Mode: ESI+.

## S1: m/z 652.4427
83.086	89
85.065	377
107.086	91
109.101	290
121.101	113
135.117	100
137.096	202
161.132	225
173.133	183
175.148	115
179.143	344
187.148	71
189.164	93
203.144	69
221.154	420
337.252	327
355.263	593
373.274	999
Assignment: Likely formula C36H58O9 ([M+NH4]+, ion C36H62NO9+). tR 4.0 min.
Peaks: 83.086: C6H11+ | 85.065: C5H9O+ | 107.086: C8H11+ | 109.101: C8H13+ | 135.117: C10H15+ | 137.096: C9H13O+ | 161.132: C12H17+ | 173.133: C13H17+ | 175.148: C13H19+ | 179.143: C12H19O+ | 187.148: C14H19+ | 189.164: C14H21+ | 203.144: C14H19O+ | 221.154: C14H21O2+ | 337.252: C24H33O+ | 355.263: C24H35O2+ | 373.274: C24H37O3+
Candidates for C36H58O9 [M+NH4]+, with the chance of each: C=C(C)C=CCC(C)(O)C1CCC2(C)C1C(OC1OC(CO)C(O)C(O)C1O)CC1C(C)(CCC(=O)O)C(C(=C)C)CCC12C: 0.11 | something else: 0.89

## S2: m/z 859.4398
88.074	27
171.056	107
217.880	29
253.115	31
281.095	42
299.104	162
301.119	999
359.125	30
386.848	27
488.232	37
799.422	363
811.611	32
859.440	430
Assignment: Unassigned. tR 4.1 min.

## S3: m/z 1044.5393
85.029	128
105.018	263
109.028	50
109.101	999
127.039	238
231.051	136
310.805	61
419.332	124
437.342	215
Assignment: Likely formula C51H78O21 ([M+NH4]+, ion C51H82NO21+). tR 3.9 min.
Peaks: 85.029: C4H5O2+ | 105.018: C3H5O4+ | 109.028: C6H5O2+ | 109.101: C8H13+ | 127.039: C6H7O3+ | 231.051: C9H11O7+ | 419.332: C30H43O+ | 437.342: C30H45O2+

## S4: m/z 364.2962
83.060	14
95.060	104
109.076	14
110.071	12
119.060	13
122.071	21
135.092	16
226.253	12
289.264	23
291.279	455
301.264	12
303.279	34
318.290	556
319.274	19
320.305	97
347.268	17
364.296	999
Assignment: Ion formula C21H38N3O2+; adduct and structure open. tR 4.4 min.
Peaks: 95.060: C5H7N2+ | 289.264: C19H33N2+ (C2H5NO2 lost) | 291.279: C19H35N2+ (C2H3NO2 lost) | 303.279: C20H35N2+ (CH3NO2 lost) | 318.290: C20H36N3+ (CH2O2 lost) | 320.305: C20H38N3+ (CO2 lost) | 364.296: C21H38N3O2+ precursor
Candidates for C21H37N3O2 [M+H]+, with the chance of each: CCCCCCCCCCCCCCC1NC(C(=O)O)Cc2[nH]cnc21 (in silico): 0.14 | something else: 0.86

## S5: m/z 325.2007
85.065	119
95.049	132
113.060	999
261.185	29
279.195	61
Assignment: Ion formula probably C18H29O5+. tR 4.1 min.
Peaks: 85.065: C5H9O+ | 95.049: C6H7O+ | 113.060: C6H9O2+ | 279.195: C17H27O3+ (CH2O2 lost)

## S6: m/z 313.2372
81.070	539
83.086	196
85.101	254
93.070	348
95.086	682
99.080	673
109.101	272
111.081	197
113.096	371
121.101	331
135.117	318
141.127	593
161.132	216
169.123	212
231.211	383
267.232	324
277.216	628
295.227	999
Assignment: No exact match. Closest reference: FA 18:2;O3 ([M+H-H2O]+ 311.2217), shifted by +2.0157 (+H2). That gives C18H33O4+. The link is tentative. tR 4.2 min.
Peaks: 81.070: C6H9+ | 83.086: C6H11+ | 85.101: C6H13+ | 93.070: C7H9+ | 95.086: C7H11+ | 99.080: C6H11O+ | 109.101: C8H13+ | 111.081: C7H11O+ | 113.096: C7H13O+ | 135.117: C10H15+ | 161.132: C12H17+ | 231.211: C17H27+ (CH6O4 lost) | 277.216: C18H29O2+ (2 H2O lost) | 295.227: C18H31O3+ (H2O lost)

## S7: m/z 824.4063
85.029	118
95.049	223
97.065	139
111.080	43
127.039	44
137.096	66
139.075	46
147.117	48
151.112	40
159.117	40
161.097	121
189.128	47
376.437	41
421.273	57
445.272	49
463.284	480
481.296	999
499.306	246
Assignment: Likely formula C41H58O16 ([M+NH4]+, ion C41H62NO16+). Likely class: Steroids and steroid derivatives. tR 3.8 min.
Peaks: 85.029: C4H5O2+ | 95.049: C6H7O+ | 97.065: C6H9O+ | 111.080: C7H11O+ | 127.039: C6H7O3+ | 137.096: C9H13O+ | 139.075: C8H11O2+ | 147.117: C11H15+ | 151.112: C10H15O+ | 159.117: C12H15+ | 161.097: C11H13O+ | 189.128: C13H17O+ | 421.273: C28H37O3+ | 445.272: C30H37O3+ | 463.284: C30H39O4+ | 481.296: C30H41O5+ | 499.306: C30H43O6+
Candidates for C41H58O16 [M+NH4]+, with the chance of each: CC(=O)OC(C)(C)C=CC(=O)C(C)(O)C1C(O)CC2(C)C3CC=C4C(CC(OC5OC(COC(=O)CC(=O)O)C(O)C(O)C5O)C(=O)C4(C)C)C3(C)C(=O)CC12C (in silico): 0.21 | something else: 0.79

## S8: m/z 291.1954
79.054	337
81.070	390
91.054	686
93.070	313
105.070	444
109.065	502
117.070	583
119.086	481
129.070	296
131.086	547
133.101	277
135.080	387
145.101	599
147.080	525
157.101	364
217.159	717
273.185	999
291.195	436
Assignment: Ion formula C18H27O3+; adduct and structure open. tR 4.3 min.
Peaks: 79.054: C6H7+ | 81.070: C6H9+ | 91.054: C7H7+ | 93.070: C7H9+ | 105.070: C8H9+ | 109.065: C7H9O+ | 117.070: C9H9+ | 119.086: C9H11+ | 129.070: C10H9+ | 131.086: C10H11+ | 133.101: C10H13+ | 135.080: C9H11O+ | 145.101: C11H13+ | 147.080: C10H11O+ | 157.101: C12H13+ | 217.159: C15H21O+ (C3H6O2 lost) | 273.185: C18H25O2+ (H2O lost) | 291.195: C18H27O3+ precursor

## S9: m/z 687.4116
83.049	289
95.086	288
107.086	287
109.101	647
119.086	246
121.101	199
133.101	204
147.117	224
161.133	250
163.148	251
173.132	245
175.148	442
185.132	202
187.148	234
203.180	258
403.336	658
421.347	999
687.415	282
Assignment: Ion formula C39H59O10+; adduct and structure open. tR 4.1 min.
Peaks: 83.049: C5H7O+ | 95.086: C7H11+ | 107.086: C8H11+ | 109.101: C8H13+ | 119.086: C9H11+ | 133.101: C10H13+ | 147.117: C11H15+ | 161.133: C12H17+ | 163.148: C12H19+ | 173.132: C13H17+ | 175.148: C13H19+ | 185.132: C14H17+ | 187.148: C14H19+ | 203.180: C15H23+ | 403.336: C30H43+ | 421.347: C30H45O+ | 687.415: C39H59O10+ precursor

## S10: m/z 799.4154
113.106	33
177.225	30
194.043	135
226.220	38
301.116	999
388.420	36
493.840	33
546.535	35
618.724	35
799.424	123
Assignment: Unknown. tR 3.9 min.

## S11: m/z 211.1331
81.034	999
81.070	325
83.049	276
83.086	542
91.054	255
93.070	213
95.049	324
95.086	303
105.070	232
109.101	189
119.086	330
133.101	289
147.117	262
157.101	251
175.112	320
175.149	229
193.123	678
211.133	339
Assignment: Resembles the [M+H-H2O]+ spectrum of Brassylic acid (O=C(O)CCCCCCCCCCCC(=O)O, m/z 227.1642); the precursor differs by -CH4. Ion formula C12H19O3+. The formula is firmer than the structure. tR 4.0 min.
Peaks: 81.034: C5H5O+ | 81.070: C6H9+ | 83.049: C5H7O+ | 83.086: C6H11+ | 91.054: C7H7+ | 93.070: C7H9+ | 95.049: C6H7O+ | 95.086: C7H11+ | 105.070: C8H9+ | 109.101: C8H13+ | 119.086: C9H11+ (C3H8O3 lost) | 133.101: C10H13+ (C2H6O3 lost) | 147.117: C11H15+ (CH2O2 + H2O lost) | 157.101: C12H13+ (3 H2O lost) | 175.112: C12H15O+ (2 H2O lost) | 193.123: C12H17O2+ (H2O lost) | 211.133: C12H19O3+ precursor

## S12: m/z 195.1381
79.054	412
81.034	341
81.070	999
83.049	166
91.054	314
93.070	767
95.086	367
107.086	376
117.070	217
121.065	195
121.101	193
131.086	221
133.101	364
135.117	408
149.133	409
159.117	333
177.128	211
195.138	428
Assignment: Ion formula C12H19O2+; adduct and structure open. tR 4.0 min.
Peaks: 79.054: C6H7+ | 81.034: C5H5O+ | 81.070: C6H9+ | 83.049: C5H7O+ | 91.054: C7H7+ | 93.070: C7H9+ | 95.086: C7H11+ | 107.086: C8H11+ (C4H8O2 lost) | 117.070: C9H9+ (C3H10O2 lost) | 121.065: C8H9O+ (C4H10O lost) | 131.086: C10H11+ (C2H8O2 lost) | 133.101: C10H13+ (C2H6O2 lost) | 135.117: C10H15+ (C2H4O2 lost) | 149.133: C11H17+ (CH2O2 lost) | 159.117: C12H15+ (2 H2O lost) | 177.128: C12H17O+ (H2O lost) | 195.138: C12H19O2+ precursor

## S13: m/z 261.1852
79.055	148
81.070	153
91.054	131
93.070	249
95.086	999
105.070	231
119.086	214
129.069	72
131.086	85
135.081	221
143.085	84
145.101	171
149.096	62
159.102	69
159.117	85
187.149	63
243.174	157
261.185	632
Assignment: Ion formula C17H25O2+; adduct and structure open. tR 4.3 min.
Peaks: 79.055: C6H7+ | 81.070: C6H9+ | 91.054: C7H7+ | 93.070: C7H9+ | 95.086: C7H11+ | 105.070: C8H9+ | 119.086: C9H11+ | 129.069: C10H9+ | 131.086: C10H11+ | 135.081: C9H11O+ | 143.085: C11H11+ | 145.101: C11H13+ | 149.096: C10H13O+ | 159.117: C12H15+ | 187.149: C14H19+ (C3H6O2 lost) | 243.174: C17H23O+ (H2O lost) | 261.185: C17H25O2+ precursor

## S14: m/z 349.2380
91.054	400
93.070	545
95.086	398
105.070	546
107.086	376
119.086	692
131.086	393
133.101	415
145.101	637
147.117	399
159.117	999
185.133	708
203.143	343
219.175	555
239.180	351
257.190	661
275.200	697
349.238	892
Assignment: Ion formula C21H33O4+; adduct and structure open. tR 4.0 min.
Peaks: 91.054: C7H7+ | 93.070: C7H9+ | 95.086: C7H11+ | 105.070: C8H9+ | 107.086: C8H11+ | 119.086: C9H11+ | 131.086: C10H11+ | 133.101: C10H13+ | 145.101: C11H13+ | 147.117: C11H15+ | 159.117: C12H15+ | 185.133: C14H17+ | 203.143: C14H19O+ | 219.175: C15H23O+ | 239.180: C18H23+ | 257.190: C18H25O+ (C3H8O3 lost) | 275.200: C18H27O2+ (C3H6O2 lost) | 349.238: C21H33O4+ precursor

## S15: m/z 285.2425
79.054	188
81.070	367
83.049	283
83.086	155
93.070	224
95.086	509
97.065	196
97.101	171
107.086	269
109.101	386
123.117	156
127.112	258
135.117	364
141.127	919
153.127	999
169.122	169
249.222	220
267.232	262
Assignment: Ion formula C17H33O3+; adduct and structure open. tR 3.9 min.
Peaks: 79.054: C6H7+ | 81.070: C6H9+ | 83.049: C5H7O+ | 83.086: C6H11+ | 93.070: C7H9+ | 95.086: C7H11+ | 97.065: C6H9O+ | 97.101: C7H13+ | 107.086: C8H11+ | 109.101: C8H13+ | 123.117: C9H15+ | 127.112: C8H15O+ | 135.117: C10H15+ | 141.127: C9H17O+ | 153.127: C10H17O+ | 169.122: C10H17O2+ | 249.222: C17H29O+ (2 H2O lost) | 267.232: C17H31O2+ (H2O lost)

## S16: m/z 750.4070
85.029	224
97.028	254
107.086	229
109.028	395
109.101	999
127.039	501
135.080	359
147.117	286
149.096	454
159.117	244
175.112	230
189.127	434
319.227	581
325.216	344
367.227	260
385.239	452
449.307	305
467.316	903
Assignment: Likely formula C39H56O13 ([M+NH4]+, ion C39H60NO13+). Likely class: Steroids and steroid derivatives. tR 4.2 min.
Peaks: 85.029: C4H5O2+ | 97.028: C5H5O2+ | 107.086: C8H11+ | 109.028: C6H5O2+ | 109.101: C8H13+ | 127.039: C6H7O3+ | 135.080: C9H11O+ | 147.117: C11H15+ | 149.096: C10H13O+ | 159.117: C12H15+ | 175.112: C12H15O+ | 189.127: C13H17O+ | 319.227: C20H31O3+ | 325.216: C22H29O2+ | 367.227: C24H31O3+ | 385.239: C24H33O4+ | 449.307: C30H41O3+ | 467.316: C30H43O4+
Candidates for C39H56O13 [M+NH4]+, with the chance of each: CC(C)=CC1CC(C)(O)C2C(CC3(C)C4CC=C5C(CC(OC6OC(COC(=O)CC(=O)O)C(O)C(O)C6O)C(=O)C5(C)C)C4(C)C(=O)CC23C)O1 (in silico): 0.19 | something else: 0.81

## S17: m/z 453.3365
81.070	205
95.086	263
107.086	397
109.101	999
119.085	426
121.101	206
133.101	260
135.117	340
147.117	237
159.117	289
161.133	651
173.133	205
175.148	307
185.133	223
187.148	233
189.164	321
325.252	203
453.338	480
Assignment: Ion formula C30H45O3+; adduct and structure open. tR 4.2 min.
Peaks: 81.070: C6H9+ | 95.086: C7H11+ | 107.086: C8H11+ | 109.101: C8H13+ | 119.085: C9H11+ | 133.101: C10H13+ | 135.117: C10H15+ | 147.117: C11H15+ | 159.117: C12H15+ | 161.133: C12H17+ | 173.133: C13H17+ | 175.148: C13H19+ | 185.133: C14H17+ | 187.148: C14H19+ | 189.164: C14H21+ | 325.252: C23H33O+ | 453.338: C30H45O3+ precursor

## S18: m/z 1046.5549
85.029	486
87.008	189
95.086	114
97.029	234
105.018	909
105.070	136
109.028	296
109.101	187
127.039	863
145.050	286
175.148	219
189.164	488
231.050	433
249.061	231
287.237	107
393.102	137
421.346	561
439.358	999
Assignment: Likely formula C51H80O21 ([M+NH4]+, ion C51H84NO21+). tR 4.2 min.
Peaks: 85.029: C4H5O2+ | 87.008: C3H3O3+ | 95.086: C7H11+ | 97.029: C5H5O2+ | 105.018: C3H5O4+ | 105.070: C8H9+ | 109.028: C6H5O2+ | 109.101: C8H13+ | 127.039: C6H7O3+ | 145.050: C6H9O4+ | 175.148: C13H19+ | 189.164: C14H21+ | 231.050: C9H11O7+ | 249.061: C9H13O8+ | 287.237: C20H31O+ | 393.102: C15H21O12+ | 421.346: C30H45O+ | 439.358: C30H47O2+

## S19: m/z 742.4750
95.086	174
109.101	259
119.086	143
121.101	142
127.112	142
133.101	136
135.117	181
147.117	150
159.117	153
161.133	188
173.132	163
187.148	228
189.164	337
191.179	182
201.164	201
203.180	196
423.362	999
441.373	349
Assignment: Likely formula C39H64O12 ([M+NH4]+, ion C39H68NO12+). tR 3.9 min.
Peaks: 95.086: C7H11+ | 109.101: C8H13+ | 119.086: C9H11+ | 127.112: C8H15O+ | 133.101: C10H13+ | 135.117: C10H15+ | 147.117: C11H15+ | 159.117: C12H15+ | 161.133: C12H17+ | 173.132: C13H17+ | 187.148: C14H19+ | 189.164: C14H21+ | 191.179: C14H23+ | 201.164: C15H21+ | 203.180: C15H23+ | 423.362: C30H47O+ | 441.373: C30H49O2+

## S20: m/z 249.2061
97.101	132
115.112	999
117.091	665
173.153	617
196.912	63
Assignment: Likely formula C13H28O4 ([M+H]+, ion C13H29O4+). Likely class: Organooxygen compounds. tR 4.0 min.
Peaks: 97.101: C7H13+ | 115.112: C7H15O+ | 117.091: C6H13O2+ | 173.153: C10H21O2+ (C3H8O2 lost)
Candidates for C13H28O4 [M+H]+, with the chance of each: Tri(propylene glycol) butyl ether, CCCCOCC(C)OCC(C)OCC(C)O: 0.30 | 2-[2-(2-butoxypropoxy)propoxy]propan-1-ol, CCCCOC(C)COC(C)COC(C)CO: 0.08 | 1-[1-(2-butoxypropoxy)propan-2-yloxy]propan-2-ol, CCCCOC(C)COCC(C)OCC(C)O: 0.04 | something else: 0.58

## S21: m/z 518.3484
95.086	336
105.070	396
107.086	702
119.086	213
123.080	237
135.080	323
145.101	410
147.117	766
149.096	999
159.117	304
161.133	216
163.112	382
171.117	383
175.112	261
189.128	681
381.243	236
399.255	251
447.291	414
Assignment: Likely formula C30H44O6 ([M+NH4]+, ion C30H48NO6+). tR 4.0 min.
Peaks: 95.086: C7H11+ | 105.070: C8H9+ | 107.086: C8H11+ | 119.086: C9H11+ | 123.080: C8H11O+ | 135.080: C9H11O+ | 145.101: C11H13+ | 147.117: C11H15+ | 149.096: C10H13O+ | 159.117: C12H15+ | 161.133: C12H17+ | 163.112: C11H15O+ | 171.117: C13H15+ | 175.112: C12H15O+ | 189.128: C13H17O+ | 399.255: C25H35O4+ | 447.291: C30H39O3+ (H9NO3 lost)

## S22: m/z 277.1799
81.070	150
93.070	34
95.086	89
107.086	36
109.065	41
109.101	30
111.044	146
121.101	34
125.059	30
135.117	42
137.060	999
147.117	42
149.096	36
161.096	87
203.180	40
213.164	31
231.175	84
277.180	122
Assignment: Ion formula C17H25O3+; adduct and structure open. tR 4.4 min.
Peaks: 81.070: C6H9+ | 95.086: C7H11+ | 109.065: C7H9O+ | 111.044: C6H7O2+ | 135.117: C10H15+ | 137.060: C8H9O2+ | 147.117: C11H15+ | 161.096: C11H13O+ | 231.175: C16H23O+ (CH2O2 lost) | 277.180: C17H25O3+ precursor

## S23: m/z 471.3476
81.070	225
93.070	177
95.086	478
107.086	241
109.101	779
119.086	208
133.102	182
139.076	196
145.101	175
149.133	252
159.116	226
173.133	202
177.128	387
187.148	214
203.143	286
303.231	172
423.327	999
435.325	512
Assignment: Ion formula C30H47O4+; adduct and structure open. tR 4.3 min.
Peaks: 81.070: C6H9+ | 93.070: C7H9+ | 95.086: C7H11+ | 107.086: C8H11+ | 109.101: C8H13+ | 119.086: C9H11+ | 133.102: C10H13+ | 139.076: C8H11O2+ | 145.101: C11H13+ | 149.133: C11H17+ | 173.133: C13H17+ | 177.128: C12H17O+ | 187.148: C14H19+ | 203.143: C14H19O+ | 303.231: C20H31O2+ | 423.327: C29H43O2+ (CH4O2 lost) | 435.325: C30H43O2+ (2 H2O lost)

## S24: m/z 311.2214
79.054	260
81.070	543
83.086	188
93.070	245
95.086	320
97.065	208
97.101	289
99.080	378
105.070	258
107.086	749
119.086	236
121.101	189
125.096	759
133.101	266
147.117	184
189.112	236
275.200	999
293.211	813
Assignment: Ion formula C18H31O4+; adduct and structure open. Likely class: Fatty Acyls. tR 3.9 min.
Peaks: 79.054: C6H7+ | 81.070: C6H9+ | 83.086: C6H11+ | 93.070: C7H9+ | 95.086: C7H11+ | 97.065: C6H9O+ | 97.101: C7H13+ | 99.080: C6H11O+ | 105.070: C8H9+ | 107.086: C8H11+ | 119.086: C9H11+ | 125.096: C8H13O+ | 133.101: C10H13+ | 147.117: C11H15+ | 189.112: C9H17O4+ | 275.200: C18H27O2+ (2 H2O lost) | 293.211: C18H29O3+ (H2O lost)

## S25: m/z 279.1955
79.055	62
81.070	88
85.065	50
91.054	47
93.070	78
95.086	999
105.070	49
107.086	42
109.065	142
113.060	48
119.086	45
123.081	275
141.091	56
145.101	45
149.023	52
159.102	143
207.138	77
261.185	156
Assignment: Ion formula C17H27O3+; adduct and structure open. tR 4.3 min.
Peaks: 79.055: C6H7+ | 81.070: C6H9+ | 85.065: C5H9O+ | 91.054: C7H7+ | 93.070: C7H9+ | 95.086: C7H11+ | 105.070: C8H9+ | 107.086: C8H11+ | 109.065: C7H9O+ | 113.060: C6H9O2+ | 119.086: C9H11+ | 123.081: C8H11O+ | 141.091: C8H13O2+ | 145.101: C11H13+ | 159.102: C8H15O3+ | 207.138: C13H19O2+ (C4H8O lost) | 261.185: C17H25O2+ (H2O lost)

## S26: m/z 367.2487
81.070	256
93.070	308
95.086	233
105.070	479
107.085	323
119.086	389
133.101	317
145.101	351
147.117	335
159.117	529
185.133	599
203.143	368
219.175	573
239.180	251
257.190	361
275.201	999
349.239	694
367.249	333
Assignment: Ion formula C21H35O5+; adduct and structure open. tR 4.1 min.
Peaks: 81.070: C6H9+ | 93.070: C7H9+ | 95.086: C7H11+ | 105.070: C8H9+ | 107.085: C8H11+ | 119.086: C9H11+ | 133.101: C10H13+ | 145.101: C11H13+ | 147.117: C11H15+ | 159.117: C12H15+ | 185.133: C14H17+ | 203.143: C14H19O+ | 219.175: C15H23O+ | 239.180: C18H23+ | 257.190: C18H25O+ | 275.201: C18H27O2+ (C3H8O3 lost) | 349.239: C21H33O4+ (H2O lost) | 367.249: C21H35O5+ precursor

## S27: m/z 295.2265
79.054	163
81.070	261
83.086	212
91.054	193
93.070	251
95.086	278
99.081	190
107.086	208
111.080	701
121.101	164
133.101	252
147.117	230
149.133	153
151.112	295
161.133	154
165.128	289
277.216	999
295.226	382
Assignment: Ion formula C18H31O3+; adduct and structure open. tR 4.0 min.
Peaks: 79.054: C6H7+ | 81.070: C6H9+ | 83.086: C6H11+ | 91.054: C7H7+ | 93.070: C7H9+ | 95.086: C7H11+ | 99.081: C6H11O+ | 107.086: C8H11+ | 111.080: C7H11O+ | 133.101: C10H13+ | 147.117: C11H15+ | 149.133: C11H17+ | 151.112: C10H15O+ | 161.133: C12H17+ | 165.128: C11H17O+ | 277.216: C18H29O2+ (H2O lost) | 295.226: C18H31O3+ precursor

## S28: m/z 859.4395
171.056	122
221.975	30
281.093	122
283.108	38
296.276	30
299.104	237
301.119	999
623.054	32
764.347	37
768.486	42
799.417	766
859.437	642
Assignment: No annotation. tR 4.0 min.

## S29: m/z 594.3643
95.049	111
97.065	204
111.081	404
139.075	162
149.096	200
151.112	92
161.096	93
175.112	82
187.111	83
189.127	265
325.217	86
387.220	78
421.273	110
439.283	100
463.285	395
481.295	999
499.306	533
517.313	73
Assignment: Likely formula C32H48O9 ([M+NH4]+, ion C32H52NO9+). Likely class: Steroids and steroid derivatives. tR 4.3 min.
Peaks: 95.049: C6H7O+ | 97.065: C6H9O+ | 111.081: C7H11O+ | 139.075: C8H11O2+ | 149.096: C10H13O+ | 151.112: C10H15O+ | 161.096: C11H13O+ | 175.112: C12H15O+ | 187.111: C13H15O+ | 189.127: C13H17O+ | 325.217: C22H29O2+ | 463.285: C30H39O4+ | 481.295: C30H41O5+ | 499.306: C30H43O6+ (C2H9NO3 lost)
Candidates for C32H48O9 [M+NH4]+, with the chance of each: CC(=O)OC(C)(C)C=CC(=O)C(C)(O)C1C(O)CC2(C)C3C(O)C=C4C(CC(O)C(O)C4(C)C)C3(C)C(=O)CC12C: 0.41 | CC(=O)OC1C(O)C(C(C)(O)C(=O)C=CC(C)(C)O)C2(C)CC(=O)C3(C)C4CC(O)C(O)C(C)(C)C4=CCC3C12C: 0.04 | something else: 0.55

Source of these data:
Organism: Cucumis melo
Acquired on: Q Exactive
Study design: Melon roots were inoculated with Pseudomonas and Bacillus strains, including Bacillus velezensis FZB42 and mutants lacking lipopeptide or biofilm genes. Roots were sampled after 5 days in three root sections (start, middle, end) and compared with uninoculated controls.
Time: 5 days
Material: root, start section
Study: bacterized roots
